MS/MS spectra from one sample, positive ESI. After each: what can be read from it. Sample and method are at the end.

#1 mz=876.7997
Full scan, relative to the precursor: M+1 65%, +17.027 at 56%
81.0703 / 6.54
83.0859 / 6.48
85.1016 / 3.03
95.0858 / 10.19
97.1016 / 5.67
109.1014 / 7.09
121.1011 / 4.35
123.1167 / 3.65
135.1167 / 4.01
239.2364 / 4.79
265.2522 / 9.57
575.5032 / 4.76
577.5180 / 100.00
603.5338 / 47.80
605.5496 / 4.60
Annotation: [M+NH4]+ of TG 52:2, C55H102O6 (rule-based lipid annotation). RT = 17.7 min CE 25.
Peak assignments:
81.0703 = C6H9+
83.0859 = C6H11+
95.0858 = C7H11+
97.1016 = C7H13+
109.1014 = C8H13+
121.1011 = C9H13+
135.1167 = C10H15+
239.2364 = C16H31O+
265.2522 = C18H33O+
575.5032 = C37H67O4+
577.5180 = C37H69O4+
603.5338 = C39H71O4+
605.5496 = C39H73O4+

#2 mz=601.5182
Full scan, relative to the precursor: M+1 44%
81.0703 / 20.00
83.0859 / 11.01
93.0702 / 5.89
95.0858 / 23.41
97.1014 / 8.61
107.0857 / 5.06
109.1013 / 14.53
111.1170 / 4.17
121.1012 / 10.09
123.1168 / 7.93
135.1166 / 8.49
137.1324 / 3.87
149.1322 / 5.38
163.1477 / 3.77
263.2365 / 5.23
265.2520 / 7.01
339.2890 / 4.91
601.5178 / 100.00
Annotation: Composition C39H69O4+; not identified further. Estimated probability 1.00. RT = 17.7 min CE 25.
Peak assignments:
81.0703 = C6H9+
83.0859 = C6H11+
93.0702 = C7H9+
95.0858 = C7H11+
97.1014 = C7H13+
107.0857 = C8H11+
109.1013 = C8H13+
111.1170 = C8H15+
121.1012 = C9H13+
123.1168 = C9H15+
135.1166 = C10H15+
137.1324 = C10H17+
149.1322 = C11H17+
163.1477 = C12H19+
263.2365 = C18H31O+
265.2520 = C18H33O+
339.2890 = C21H39O3+
601.5178 = C39H69O4+ precursor

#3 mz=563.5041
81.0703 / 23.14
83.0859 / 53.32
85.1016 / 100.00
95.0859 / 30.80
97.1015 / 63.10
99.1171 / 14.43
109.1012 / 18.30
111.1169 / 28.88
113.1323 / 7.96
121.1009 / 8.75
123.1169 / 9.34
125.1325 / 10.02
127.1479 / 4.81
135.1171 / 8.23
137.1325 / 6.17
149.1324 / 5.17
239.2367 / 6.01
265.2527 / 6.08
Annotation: Likely formula C36H68O5 ([M+H-H2O]+, ion C36H67O4+). Class: Glycerolipids. Estimated probability 0.91. RT = 17.7 min CE 25.
Peak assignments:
81.0703 = C6H9+
83.0859 = C6H11+
85.1016 = C6H13+
95.0859 = C7H11+
97.1015 = C7H13+
99.1171 = C7H15+
109.1012 = C8H13+
111.1169 = C8H15+
113.1323 = C8H17+
121.1009 = C9H13+
123.1169 = C9H15+
125.1325 = C9H17+
127.1479 = C9H19+
135.1171 = C10H15+
137.1325 = C10H17+
149.1324 = C11H17+
239.2367 = C16H31O+
265.2527 = C18H33O+

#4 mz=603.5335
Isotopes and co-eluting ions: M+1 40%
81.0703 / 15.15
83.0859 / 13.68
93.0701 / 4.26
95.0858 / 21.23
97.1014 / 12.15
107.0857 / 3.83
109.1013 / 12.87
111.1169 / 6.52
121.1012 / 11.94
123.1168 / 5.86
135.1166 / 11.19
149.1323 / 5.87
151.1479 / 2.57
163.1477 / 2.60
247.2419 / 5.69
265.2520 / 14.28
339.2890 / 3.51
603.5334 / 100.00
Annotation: Composition C39H71O4+; not identified further. Class: Glycerolipids. Estimated probability 1.00. RT = 17.7 min CE 25.
Peak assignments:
81.0703 = C6H9+
83.0859 = C6H11+
93.0701 = C7H9+
95.0858 = C7H11+
97.1014 = C7H13+
107.0857 = C8H11+
109.1013 = C8H13+
111.1169 = C8H15+
121.1012 = C9H13+
123.1168 = C9H15+
135.1166 = C10H15+
149.1323 = C11H17+
151.1479 = C11H19+
163.1477 = C12H19+
247.2419 = C18H31+
265.2520 = C18H33O+
339.2890 = C21H39O3+
603.5334 = C39H71O4+ precursor

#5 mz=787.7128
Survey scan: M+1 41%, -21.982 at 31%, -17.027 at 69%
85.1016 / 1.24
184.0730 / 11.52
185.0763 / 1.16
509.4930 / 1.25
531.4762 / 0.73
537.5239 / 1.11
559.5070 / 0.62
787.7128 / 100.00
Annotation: No confident match or formula. RT = 17.7 min CE 25.

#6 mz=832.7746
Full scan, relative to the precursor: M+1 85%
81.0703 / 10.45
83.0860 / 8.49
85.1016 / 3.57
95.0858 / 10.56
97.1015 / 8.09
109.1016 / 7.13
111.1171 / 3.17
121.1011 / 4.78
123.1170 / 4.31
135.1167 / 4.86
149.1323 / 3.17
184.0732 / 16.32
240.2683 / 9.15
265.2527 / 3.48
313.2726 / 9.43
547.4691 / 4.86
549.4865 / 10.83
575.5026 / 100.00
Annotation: Likely formula C53H98O5 ([M+NH4]+, ion C53H102NO5+). Class: Glycerolipids. Estimated probability 0.97. RT = 17.8 min CE 25.
Peak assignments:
81.0703 = C6H9+
83.0860 = C6H11+
95.0858 = C7H11+
97.1015 = C7H13+
109.1016 = C8H13+
121.1011 = C9H13+
123.1170 = C9H15+
135.1167 = C10H15+
184.0732 = C9H12O4+•
240.2683 = C16H34N+
549.4865 = C35H65O4+
575.5026 = C37H67O4+

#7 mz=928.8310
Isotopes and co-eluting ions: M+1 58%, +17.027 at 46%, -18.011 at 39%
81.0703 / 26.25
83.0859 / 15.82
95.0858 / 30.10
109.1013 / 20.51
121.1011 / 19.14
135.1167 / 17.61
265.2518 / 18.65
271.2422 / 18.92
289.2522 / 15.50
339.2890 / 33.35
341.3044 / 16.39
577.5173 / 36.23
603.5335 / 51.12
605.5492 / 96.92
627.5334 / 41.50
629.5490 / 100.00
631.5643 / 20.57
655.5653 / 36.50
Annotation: [M+NH4]+ of TG 56:4, C59H106O6 (rule-based lipid annotation). RT = 17.7 min CE 25.
Peak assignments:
81.0703 = C6H9+
83.0859 = C6H11+
95.0858 = C7H11+
109.1013 = C8H13+
121.1011 = C9H13+
135.1167 = C10H15+
271.2422 = C20H31+
289.2522 = C20H33O+
339.2890 = C21H39O3+
341.3044 = C21H41O3+
603.5335 = C39H71O4+
605.5492 = C39H73O4+
627.5334 = C41H71O4+
629.5490 = C41H73O4+
655.5653 = C43H75O4+

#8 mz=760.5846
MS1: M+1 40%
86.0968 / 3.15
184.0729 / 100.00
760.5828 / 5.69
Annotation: Likely formula C42H82NO8P ([M+H]+, ion C42H83NO8P+). Class: Glycerophospholipids. Estimated probability 0.94. RT = 17.8 min CE 25.
Peak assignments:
184.0729 = C5H15NO4P+
760.5828 = C42H83NO8P+ precursor

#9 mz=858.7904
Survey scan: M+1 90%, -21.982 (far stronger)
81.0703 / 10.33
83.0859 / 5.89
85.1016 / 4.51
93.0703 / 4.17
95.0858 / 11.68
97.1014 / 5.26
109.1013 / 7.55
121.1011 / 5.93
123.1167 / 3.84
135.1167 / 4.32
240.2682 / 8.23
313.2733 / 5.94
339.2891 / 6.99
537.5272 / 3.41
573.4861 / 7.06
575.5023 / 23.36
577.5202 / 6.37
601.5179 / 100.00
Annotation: Likely formula C55H100O5 ([M+NH4]+, ion C55H104NO5+). Class: Glycerolipids. Estimated probability 0.93. RT = 17.7 min CE 25.
Peak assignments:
81.0703 = C6H9+
83.0859 = C6H11+
85.1016 = C6H13+
93.0703 = C7H9+
95.0858 = C7H11+
97.1014 = C7H13+
109.1013 = C8H13+
121.1011 = C9H13+
135.1167 = C10H15+
240.2682 = C16H34N+
313.2733 = C19H37O3+
339.2891 = C21H39O3+
575.5023 = C37H67O4+
577.5202 = C37H69O4+
601.5179 = C39H69O4+

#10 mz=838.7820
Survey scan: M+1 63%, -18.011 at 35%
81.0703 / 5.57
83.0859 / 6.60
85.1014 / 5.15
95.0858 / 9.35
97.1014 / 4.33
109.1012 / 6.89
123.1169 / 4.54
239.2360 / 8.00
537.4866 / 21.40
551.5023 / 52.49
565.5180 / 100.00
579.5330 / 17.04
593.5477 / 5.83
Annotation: [M+NH4]+ of TG 49:0, C52H100O6 (rule-based lipid annotation). RT = 17.8 min CE 25.
Peak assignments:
81.0703 = C6H9+
83.0859 = C6H11+
85.1014 = C6H13+
95.0858 = C7H11+
97.1014 = C7H13+
109.1012 = C8H13+
123.1169 = C9H15+
537.4866 = C34H65O4+
551.5023 = C35H67O4+
565.5180 = C36H69O4+

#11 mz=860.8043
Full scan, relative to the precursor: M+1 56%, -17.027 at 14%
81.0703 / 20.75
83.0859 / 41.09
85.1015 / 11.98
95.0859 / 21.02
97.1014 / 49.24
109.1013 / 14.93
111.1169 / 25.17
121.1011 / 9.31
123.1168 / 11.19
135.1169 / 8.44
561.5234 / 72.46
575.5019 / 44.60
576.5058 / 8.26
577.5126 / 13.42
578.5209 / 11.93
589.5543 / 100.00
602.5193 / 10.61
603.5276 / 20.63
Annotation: Best ion formula, uncertain: C55H106NO5+. RT = 17.7 min CE 25.
Peak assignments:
81.0703 = C6H9+
83.0859 = C6H11+
85.1015 = C6H13+
95.0859 = C7H11+
97.1014 = C7H13+
109.1013 = C8H13+
111.1169 = C8H15+
121.1011 = C9H13+
123.1168 = C9H15+
135.1169 = C10H15+
561.5234 = C37H69O3+
589.5543 = C39H73O3+

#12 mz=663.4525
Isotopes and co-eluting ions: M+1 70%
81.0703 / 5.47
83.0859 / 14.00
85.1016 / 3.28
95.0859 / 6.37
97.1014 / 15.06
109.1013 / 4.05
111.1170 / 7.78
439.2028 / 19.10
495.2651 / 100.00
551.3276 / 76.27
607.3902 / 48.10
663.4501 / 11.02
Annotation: [M+H]+, C42H63O4P, CC(C)(C)c1ccc(OP(=O)(Oc2ccc(C(C)(C)C)cc2C(C)(C)C)Oc2ccc(C(C)(C)C)cc2C(C)(C)C)c(C(C)(C)C)c1, Tris(2,4-di-tert-butylphenyl)phosphate [level 2]. RT = 17.7 min CE 25.
Peak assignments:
439.2028 = C26H32O4P+
495.2651 = C30H40O4P+
551.3276 = C34H48O4P+
607.3902 = C38H56O4P+
663.4501 = C42H64O4P+ precursor

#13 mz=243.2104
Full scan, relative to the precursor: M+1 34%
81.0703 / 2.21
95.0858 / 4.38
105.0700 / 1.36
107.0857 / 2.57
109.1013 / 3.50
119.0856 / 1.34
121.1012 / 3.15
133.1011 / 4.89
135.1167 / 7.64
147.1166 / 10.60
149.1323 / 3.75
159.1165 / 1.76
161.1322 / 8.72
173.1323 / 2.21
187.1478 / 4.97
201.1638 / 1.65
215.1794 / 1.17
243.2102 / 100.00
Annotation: Composition C18H27+; not identified further. Estimated probability 1.00. RT = 17.8 min CE 25.
Peak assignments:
81.0703 = C6H9+
95.0858 = C7H11+
105.0700 = C8H9+
107.0857 = C8H11+
109.1013 = C8H13+
119.0856 = C9H11+
121.1012 = C9H13+
133.1011 = C10H13+
135.1167 = C10H15+
147.1166 = C11H15+
149.1323 = C11H17+
159.1165 = C12H15+
161.1322 = C12H17+
173.1323 = C13H17+
187.1478 = C14H19+
201.1638 = C15H21+
215.1794 = C16H23+
243.2102 = C18H27+ precursor

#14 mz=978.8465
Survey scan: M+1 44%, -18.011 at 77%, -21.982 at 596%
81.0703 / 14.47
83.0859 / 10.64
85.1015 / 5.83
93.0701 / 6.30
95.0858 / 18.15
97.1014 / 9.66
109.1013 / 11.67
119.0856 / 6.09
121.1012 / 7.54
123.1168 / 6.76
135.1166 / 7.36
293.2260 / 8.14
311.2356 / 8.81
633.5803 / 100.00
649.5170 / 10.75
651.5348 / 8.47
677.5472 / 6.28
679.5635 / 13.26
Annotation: Best ion formula, uncertain: C63H112NO6+. RT = 17.7 min CE 25.
Peak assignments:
81.0703 = C6H9+
83.0859 = C6H11+
85.1015 = C6H13+
93.0701 = C7H9+
95.0858 = C7H11+
97.1014 = C7H13+
109.1013 = C8H13+
119.0856 = C9H11+
121.1012 = C9H13+
123.1168 = C9H15+
135.1166 = C10H15+
293.2260 = C22H29+
633.5803 = C41H77O4+
651.5348 = C43H71O4+

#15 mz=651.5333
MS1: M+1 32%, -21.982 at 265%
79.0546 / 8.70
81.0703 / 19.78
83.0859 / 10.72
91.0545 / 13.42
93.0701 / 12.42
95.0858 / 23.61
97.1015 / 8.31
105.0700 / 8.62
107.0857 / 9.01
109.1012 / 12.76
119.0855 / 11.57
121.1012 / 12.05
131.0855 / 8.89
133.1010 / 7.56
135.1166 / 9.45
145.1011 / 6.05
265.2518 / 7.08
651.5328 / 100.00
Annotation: Likely formula C43H72O5 ([M+H-H2O]+, ion C43H71O4+). Estimated probability 0.90. RT = 17.7 min CE 25.
Peak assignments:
79.0546 = C6H7+
81.0703 = C6H9+
83.0859 = C6H11+
91.0545 = C7H7+
93.0701 = C7H9+
95.0858 = C7H11+
97.1015 = C7H13+
105.0700 = C8H9+
107.0857 = C8H11+
109.1012 = C8H13+
119.0855 = C9H11+
121.1012 = C9H13+
131.0855 = C10H11+
133.1010 = C10H13+
135.1166 = C10H15+
145.1011 = C11H13+
651.5328 = C43H71O4+ precursor

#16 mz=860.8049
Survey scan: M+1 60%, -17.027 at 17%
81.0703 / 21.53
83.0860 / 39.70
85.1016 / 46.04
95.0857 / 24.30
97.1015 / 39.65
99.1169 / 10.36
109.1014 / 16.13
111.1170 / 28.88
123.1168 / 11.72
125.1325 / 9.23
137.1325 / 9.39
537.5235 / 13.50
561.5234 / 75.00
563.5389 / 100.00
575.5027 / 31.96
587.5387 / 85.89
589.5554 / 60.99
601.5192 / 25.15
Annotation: Likely formula C55H102O5 ([M+NH4]+, ion C55H106NO5+). Estimated probability 0.93. RT = 17.8 min CE 25.
Peak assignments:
81.0703 = C6H9+
83.0860 = C6H11+
85.1016 = C6H13+
95.0857 = C7H11+
97.1015 = C7H13+
99.1169 = C7H15+
109.1014 = C8H13+
111.1170 = C8H15+
123.1168 = C9H15+
125.1325 = C9H17+
137.1325 = C10H17+
537.5235 = C35H69O3+
561.5234 = C37H69O3+
563.5389 = C37H71O3+
575.5027 = C37H67O4+
587.5387 = C39H71O3+
589.5554 = C39H73O3+

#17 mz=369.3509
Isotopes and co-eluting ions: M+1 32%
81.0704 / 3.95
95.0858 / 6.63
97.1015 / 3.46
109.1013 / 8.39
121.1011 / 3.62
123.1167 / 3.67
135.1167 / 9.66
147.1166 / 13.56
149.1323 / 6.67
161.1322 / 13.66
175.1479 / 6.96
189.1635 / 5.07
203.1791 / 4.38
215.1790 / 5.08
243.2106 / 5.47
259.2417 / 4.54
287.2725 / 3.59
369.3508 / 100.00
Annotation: Composition C27H45+; not identified further. May be an in-source fragment. Estimated probability 1.00. RT = 17.7 min CE 25.
Peak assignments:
81.0704 = C6H9+
95.0858 = C7H11+
97.1015 = C7H13+
109.1013 = C8H13+
121.1011 = C9H13+
123.1167 = C9H15+
135.1167 = C10H15+
147.1166 = C11H15+
149.1323 = C11H17+
161.1322 = C12H17+
175.1479 = C13H19+
189.1635 = C14H21+
203.1791 = C15H23+
215.1790 = C16H23+
243.2106 = C18H27+
259.2417 = C19H31+
369.3508 = C27H45+ precursor

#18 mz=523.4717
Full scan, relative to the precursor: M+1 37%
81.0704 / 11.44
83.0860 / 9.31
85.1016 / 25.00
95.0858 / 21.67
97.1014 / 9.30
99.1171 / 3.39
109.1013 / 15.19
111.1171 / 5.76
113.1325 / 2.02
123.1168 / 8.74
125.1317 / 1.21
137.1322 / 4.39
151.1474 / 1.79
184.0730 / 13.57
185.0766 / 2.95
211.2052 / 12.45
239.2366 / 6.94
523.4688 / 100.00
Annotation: No confident match or formula. RT = 17.8 min CE 25.

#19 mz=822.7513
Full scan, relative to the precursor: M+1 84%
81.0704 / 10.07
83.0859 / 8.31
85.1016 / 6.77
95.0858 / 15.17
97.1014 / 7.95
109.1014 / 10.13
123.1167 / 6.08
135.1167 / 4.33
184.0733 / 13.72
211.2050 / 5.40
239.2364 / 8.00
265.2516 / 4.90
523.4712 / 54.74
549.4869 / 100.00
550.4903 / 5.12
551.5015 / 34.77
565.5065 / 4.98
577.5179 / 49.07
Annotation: Lipid: TG 48:1 (C51H96O6, [M+NH4]+). RT = 17.7 min CE 25.
Peak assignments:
81.0704 = C6H9+
83.0859 = C6H11+
85.1016 = C6H13+
95.0858 = C7H11+
97.1014 = C7H13+
109.1014 = C8H13+
123.1167 = C9H15+
135.1167 = C10H15+
211.2050 = C14H27O+
239.2364 = C16H31O+
523.4712 = C33H63O4+
549.4869 = C35H65O4+
577.5179 = C37H69O4+

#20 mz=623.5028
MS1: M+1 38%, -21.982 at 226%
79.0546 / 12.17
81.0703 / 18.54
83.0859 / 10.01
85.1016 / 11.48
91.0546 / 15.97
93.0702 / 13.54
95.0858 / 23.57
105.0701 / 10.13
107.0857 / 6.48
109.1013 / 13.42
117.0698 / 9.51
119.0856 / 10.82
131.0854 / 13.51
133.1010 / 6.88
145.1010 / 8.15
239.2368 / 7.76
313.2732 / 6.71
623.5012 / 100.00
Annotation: Likely formula C41H68O5 ([M+H-H2O]+, ion C41H67O4+). Class: Glycerolipids. Estimated probability 0.94. RT = 17.8 min CE 25.
Peak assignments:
79.0546 = C6H7+
81.0703 = C6H9+
83.0859 = C6H11+
85.1016 = C6H13+
91.0546 = C7H7+
93.0702 = C7H9+
95.0858 = C7H11+
105.0701 = C8H9+
107.0857 = C8H11+
109.1013 = C8H13+
117.0698 = C9H9+
119.0856 = C9H11+
131.0854 = C10H11+
133.1010 = C10H13+
145.1010 = C11H13+
239.2368 = C16H31O+
313.2732 = C19H37O3+
623.5012 = C41H67O4+ precursor

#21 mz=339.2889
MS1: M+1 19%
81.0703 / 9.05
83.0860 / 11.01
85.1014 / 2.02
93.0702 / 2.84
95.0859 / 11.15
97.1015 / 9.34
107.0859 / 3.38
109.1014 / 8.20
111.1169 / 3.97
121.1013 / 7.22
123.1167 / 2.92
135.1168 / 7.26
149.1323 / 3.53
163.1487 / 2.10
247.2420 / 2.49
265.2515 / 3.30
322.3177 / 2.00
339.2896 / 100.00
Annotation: Composition C21H39O3+; not identified further. Class: Glycerolipids. May be an in-source fragment. Estimated probability 1.00. RT = 17.8 min CE 25.
Peak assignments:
81.0703 = C6H9+
83.0860 = C6H11+
85.1014 = C6H13+
93.0702 = C7H9+
95.0859 = C7H11+
97.1015 = C7H13+
107.0859 = C8H11+
109.1014 = C8H13+
111.1169 = C8H15+
121.1013 = C9H13+
123.1167 = C9H15+
135.1168 = C10H15+
149.1323 = C11H17+
163.1487 = C12H19+
247.2420 = C18H31+
339.2896 = C21H39O3+ precursor

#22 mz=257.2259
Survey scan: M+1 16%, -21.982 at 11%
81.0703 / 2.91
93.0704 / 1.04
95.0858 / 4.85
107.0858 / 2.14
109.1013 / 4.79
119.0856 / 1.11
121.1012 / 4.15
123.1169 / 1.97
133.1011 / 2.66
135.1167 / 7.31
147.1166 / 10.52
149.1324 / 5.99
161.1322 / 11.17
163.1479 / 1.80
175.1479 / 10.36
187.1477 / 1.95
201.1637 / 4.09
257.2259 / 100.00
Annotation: Composition C19H29+; not identified further. Estimated probability 1.00. RT = 17.8 min CE 25.
Peak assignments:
81.0703 = C6H9+
93.0704 = C7H9+
95.0858 = C7H11+
107.0858 = C8H11+
109.1013 = C8H13+
119.0856 = C9H11+
121.1012 = C9H13+
123.1169 = C9H15+
133.1011 = C10H13+
135.1167 = C10H15+
147.1166 = C11H15+
149.1324 = C11H17+
161.1322 = C12H17+
163.1479 = C12H19+
175.1479 = C13H19+
187.1477 = C14H19+
201.1637 = C15H21+
257.2259 = C19H29+ precursor

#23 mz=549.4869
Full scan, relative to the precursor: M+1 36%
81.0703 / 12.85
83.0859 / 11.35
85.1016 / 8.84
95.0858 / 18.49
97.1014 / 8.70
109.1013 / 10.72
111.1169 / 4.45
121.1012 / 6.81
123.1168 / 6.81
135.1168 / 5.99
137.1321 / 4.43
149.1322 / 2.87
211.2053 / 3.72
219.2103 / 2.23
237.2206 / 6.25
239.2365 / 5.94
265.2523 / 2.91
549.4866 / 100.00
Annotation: Composition C35H65O4+; not identified further. Class: Glycerolipids. Estimated probability 1.00. RT = 17.7 min CE 25.
Peak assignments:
81.0703 = C6H9+
83.0859 = C6H11+
85.1016 = C6H13+
95.0858 = C7H11+
97.1014 = C7H13+
109.1013 = C8H13+
111.1169 = C8H15+
121.1012 = C9H13+
123.1168 = C9H15+
135.1168 = C10H15+
137.1321 = C10H17+
149.1322 = C11H17+
211.2053 = C14H27O+
219.2103 = C16H27+
237.2206 = C16H29O+
239.2365 = C16H31O+
265.2523 = C18H33O+
549.4866 = C35H65O4+ precursor

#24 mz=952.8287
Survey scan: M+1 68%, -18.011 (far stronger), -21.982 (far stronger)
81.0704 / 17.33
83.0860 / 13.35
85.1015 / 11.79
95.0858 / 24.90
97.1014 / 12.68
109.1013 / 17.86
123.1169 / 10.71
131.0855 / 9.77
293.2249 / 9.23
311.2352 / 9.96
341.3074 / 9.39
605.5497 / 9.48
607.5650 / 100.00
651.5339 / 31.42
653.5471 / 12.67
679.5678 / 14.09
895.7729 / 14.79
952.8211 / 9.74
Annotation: Likely formula C61H106O6 ([M+NH4]+, ion C61H110NO6+). Estimated probability 0.97. RT = 17.7 min CE 25.
Peak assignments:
81.0704 = C6H9+
83.0860 = C6H11+
85.1015 = C6H13+
95.0858 = C7H11+
97.1014 = C7H13+
109.1013 = C8H13+
123.1169 = C9H15+
131.0855 = C10H11+
605.5497 = C39H73O4+
607.5650 = C39H75O4+
651.5339 = C43H71O4+
679.5678 = C45H75O4+
895.7729 = C58H103O6+

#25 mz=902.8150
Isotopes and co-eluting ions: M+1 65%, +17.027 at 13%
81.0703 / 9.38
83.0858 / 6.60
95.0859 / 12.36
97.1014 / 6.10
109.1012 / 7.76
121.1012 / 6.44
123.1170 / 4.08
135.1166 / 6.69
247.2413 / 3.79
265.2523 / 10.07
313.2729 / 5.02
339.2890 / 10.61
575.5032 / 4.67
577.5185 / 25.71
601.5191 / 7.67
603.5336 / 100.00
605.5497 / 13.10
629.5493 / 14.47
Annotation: triacylglycerol; TG 54:3; C57H104O6; [M+NH4]+. Only the total of carbons and double bonds is known. RT = 17.7 min CE 25.
Peak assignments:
81.0703 = C6H9+
83.0858 = C6H11+
95.0859 = C7H11+
97.1014 = C7H13+
109.1012 = C8H13+
121.1012 = C9H13+
123.1170 = C9H15+
135.1166 = C10H15+
265.2523 = C18H33O+
339.2890 = C21H39O3+
575.5032 = C37H67O4+
577.5185 = C37H69O4+
601.5191 = C39H69O4+
603.5336 = C39H71O4+
605.5497 = C39H73O4+
629.5493 = C41H73O4+

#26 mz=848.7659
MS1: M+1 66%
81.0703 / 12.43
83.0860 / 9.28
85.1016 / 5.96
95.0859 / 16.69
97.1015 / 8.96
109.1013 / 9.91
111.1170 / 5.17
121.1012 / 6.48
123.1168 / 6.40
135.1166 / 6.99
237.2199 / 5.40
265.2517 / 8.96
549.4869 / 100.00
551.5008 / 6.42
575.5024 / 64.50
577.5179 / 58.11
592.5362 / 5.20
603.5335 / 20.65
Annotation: [M+NH4]+ of TG 50:2, C53H98O6 (rule-based lipid annotation). RT = 17.7 min CE 25.
Peak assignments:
81.0703 = C6H9+
83.0860 = C6H11+
85.1016 = C6H13+
95.0859 = C7H11+
97.1015 = C7H13+
109.1013 = C8H13+
111.1170 = C8H15+
121.1012 = C9H13+
123.1168 = C9H15+
135.1166 = C10H15+
549.4869 = C35H65O4+
575.5024 = C37H67O4+
577.5179 = C37H69O4+
603.5335 = C39H71O4+

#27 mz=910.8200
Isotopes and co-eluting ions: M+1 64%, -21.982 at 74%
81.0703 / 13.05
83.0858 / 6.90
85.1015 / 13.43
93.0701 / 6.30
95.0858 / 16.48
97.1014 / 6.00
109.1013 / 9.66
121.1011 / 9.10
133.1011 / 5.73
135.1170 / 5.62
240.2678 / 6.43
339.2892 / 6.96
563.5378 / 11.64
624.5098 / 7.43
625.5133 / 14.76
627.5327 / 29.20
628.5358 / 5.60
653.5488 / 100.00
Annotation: Likely formula C59H104O5 ([M+NH4]+, ion C59H108NO5+). Estimated probability 0.94. RT = 17.8 min CE 25.
Peak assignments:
81.0703 = C6H9+
83.0858 = C6H11+
85.1015 = C6H13+
93.0701 = C7H9+
95.0858 = C7H11+
97.1014 = C7H13+
109.1013 = C8H13+
121.1011 = C9H13+
133.1011 = C10H13+
135.1170 = C10H15+
240.2678 = C16H34N+
339.2892 = C21H39O3+
653.5488 = C43H73O4+

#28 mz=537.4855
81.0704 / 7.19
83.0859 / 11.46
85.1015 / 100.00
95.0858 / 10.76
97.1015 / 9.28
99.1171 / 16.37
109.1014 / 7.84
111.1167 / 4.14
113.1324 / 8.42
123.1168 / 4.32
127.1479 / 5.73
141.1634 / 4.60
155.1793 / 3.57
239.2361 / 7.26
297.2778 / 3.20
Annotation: Composition C34H65O4+; not identified further. Estimated probability 0.98. RT = 17.7 min CE 25.
Peak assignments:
81.0704 = C6H9+
83.0859 = C6H11+
85.1015 = C6H13+
95.0858 = C7H11+
97.1015 = C7H13+
99.1171 = C7H15+
109.1014 = C8H13+
111.1167 = C8H15+
113.1324 = C8H17+
123.1168 = C9H15+
127.1479 = C9H19+
141.1634 = C10H21+

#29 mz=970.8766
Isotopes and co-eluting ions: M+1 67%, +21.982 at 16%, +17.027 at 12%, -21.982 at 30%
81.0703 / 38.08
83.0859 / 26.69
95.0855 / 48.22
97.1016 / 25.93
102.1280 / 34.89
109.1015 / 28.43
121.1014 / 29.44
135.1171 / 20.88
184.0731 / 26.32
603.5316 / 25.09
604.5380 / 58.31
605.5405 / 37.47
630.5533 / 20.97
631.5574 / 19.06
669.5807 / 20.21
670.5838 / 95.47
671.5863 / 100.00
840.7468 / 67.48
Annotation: Composition C62H116NO6+; not identified further. Class: Glycerolipids. Estimated probability 0.97. RT = 17.7 min CE 25.
Peak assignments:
81.0703 = C6H9+
83.0859 = C6H11+
95.0855 = C7H11+
97.1016 = C7H13+
109.1015 = C8H13+
121.1014 = C9H13+
135.1171 = C10H15+
184.0731 = C9H12O4+•
669.5807 = C44H77O4+
671.5863 = C43H77NO4+•
840.7468 = C54H98NO5+

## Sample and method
Sample origin: Homo sapiens
Instrument: ABI Sciex 6600 TripleTOF
Genotype: wild type
Strain: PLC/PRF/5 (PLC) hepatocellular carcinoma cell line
Material: Cultured cells
Sample: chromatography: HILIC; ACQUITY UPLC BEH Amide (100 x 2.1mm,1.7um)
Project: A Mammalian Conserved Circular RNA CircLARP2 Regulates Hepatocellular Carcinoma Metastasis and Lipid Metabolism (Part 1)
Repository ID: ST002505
